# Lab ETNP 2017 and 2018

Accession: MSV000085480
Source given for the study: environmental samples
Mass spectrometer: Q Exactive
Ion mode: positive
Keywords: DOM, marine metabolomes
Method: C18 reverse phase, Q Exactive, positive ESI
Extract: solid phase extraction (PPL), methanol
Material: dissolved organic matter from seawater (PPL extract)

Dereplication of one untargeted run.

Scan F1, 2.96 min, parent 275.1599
139.087 (I=100) (C7H11N2O+);
140.071 (I=9) (C7H10NO2+);
154.086 (I=27) (C8H12NO2+);
163.087 (I=34) (C9H11N2O+);
181.097 (I=54) (C9H13N2O2+ (C3H10O3 lost));
183.113 (I=11) (C9H15N2O2+ (C3H8O3 lost));
201.123 (I=10) (C9H17N2O3+ (C3H6O2 lost));
215.139 (I=14) (C10H19N2O3+ (C2H4O2 lost));
233.150 (I=79) (C10H21N2O4+ (C2H2O lost));
275.161 (I=32) (precursor)
Annotation: Composition C12H23N2O5+; not identified further.

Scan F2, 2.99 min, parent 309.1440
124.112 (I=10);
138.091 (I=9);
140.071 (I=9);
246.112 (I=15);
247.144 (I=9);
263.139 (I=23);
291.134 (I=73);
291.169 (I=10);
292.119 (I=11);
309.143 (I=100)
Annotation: No confident match or formula.

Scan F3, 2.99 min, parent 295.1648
93.070 (I=1) (C7H9+);
124.076 (I=2) (C7H10NO+);
135.080 (I=1) (C9H11O+);
161.107 (I=24) (C10H13N2+);
204.102 (I=1) (C12H14NO2+ (C3H9NO2 lost));
259.134 (I=1);
277.117 (I=1);
277.154 (I=5) (C15H21N2O3+ (H2O lost));
278.139 (I=1);
295.166 (I=100) (precursor)
Annotation: Composition C15H23N2O4+; not identified further.

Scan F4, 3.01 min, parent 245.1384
83.049 (I=100) (C5H7O+);
85.028 (I=43) (C4H5O2+);
87.044 (I=82) (C4H7O2+);
101.006 (I=16);
109.065 (I=36) (C7H9O+);
141.091 (I=50) (C8H13O2+);
153.055 (I=18);
171.065 (I=16) (C8H11O4+ (C4H10O lost));
172.079 (I=19);
245.142 (I=34)
Annotation: Tentative composition C12H21O5+.

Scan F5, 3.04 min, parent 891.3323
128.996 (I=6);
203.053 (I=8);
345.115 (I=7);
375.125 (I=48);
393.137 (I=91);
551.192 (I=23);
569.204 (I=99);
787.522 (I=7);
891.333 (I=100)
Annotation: No annotation.
